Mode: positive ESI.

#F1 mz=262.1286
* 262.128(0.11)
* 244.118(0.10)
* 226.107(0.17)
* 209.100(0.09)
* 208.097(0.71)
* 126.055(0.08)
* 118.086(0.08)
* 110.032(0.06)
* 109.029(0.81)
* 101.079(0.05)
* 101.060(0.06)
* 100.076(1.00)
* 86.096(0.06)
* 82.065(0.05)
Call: Ion C11H20NO6+, likely [M+H]+ of C11H19NO6; structure open. Retention 62 s.
Peaks: 82.065: C5H8N+ loss of C6H12O6 | 86.096: C5H12N+ loss of C6H8O6 | 100.076: C5H10NO+ loss of C6H10O5 | 101.060: C5H9O2+ loss of C6H11NO4 | 109.029: C6H5O2+ loss of C5H15NO4 | 118.086: C5H12NO2+ loss of C6H8O4 | 126.055: C6H8NO2+ loss of C5H12O4 | 208.097: C11H14NO3+ loss of 3 H2O | 226.107: C11H16NO4+ loss of 2 H2O | 244.118: C11H18NO5+ loss of H2O | 262.128: precursor
Ranked candidates for C11H19NO6 [M+H]+: CC(O)(CC(=O)O)CC(=O)NCCCCC(=O)O (in silico) (14%) | none of these (86%)

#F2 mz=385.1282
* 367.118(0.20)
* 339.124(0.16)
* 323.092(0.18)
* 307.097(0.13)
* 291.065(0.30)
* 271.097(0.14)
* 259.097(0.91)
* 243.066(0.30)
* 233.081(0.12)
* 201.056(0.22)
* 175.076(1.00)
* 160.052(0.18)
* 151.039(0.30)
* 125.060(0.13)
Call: Formula only (level 4): ion C21H21O7+; adduct uncertain. Retention 64 s.
Peaks: 125.060: C7H9O2+ | 151.039: C8H7O3+ | 160.052: C10H8O2+• | 175.076: C11H11O2+ | 201.056: C12H9O3+ loss of C9H12O4 | 233.081: C13H13O4+ loss of C8H8O3 | 243.066: C14H11O4+ loss of C7H10O3 | 259.097: C15H15O4+ loss of C6H6O3 | 271.097: C16H15O4+ loss of C5H6O3 | 291.065: C18H11O4+ loss of C3H10O3 | 307.097: C19H15O4+ loss of C2H6O3 | 323.092: C19H15O5+ loss of C2H6O2 | 339.124: C20H19O5+ loss of CH2O2 | 367.118: C21H19O6+ loss of H2O

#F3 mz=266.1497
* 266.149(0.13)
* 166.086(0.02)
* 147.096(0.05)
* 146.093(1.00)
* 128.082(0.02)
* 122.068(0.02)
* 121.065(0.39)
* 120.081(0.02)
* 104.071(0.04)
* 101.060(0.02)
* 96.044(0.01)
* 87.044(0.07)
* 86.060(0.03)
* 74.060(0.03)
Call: Ion formula probably C13H20N3O3+. Retention 65 s.
Peaks: 87.044: C4H7O2+ loss of C9H13N3O | 121.065: C8H9O+ loss of C5H11N3O2 | 146.093: C5H12N3O2+ loss of C8H8O | 266.149: precursor
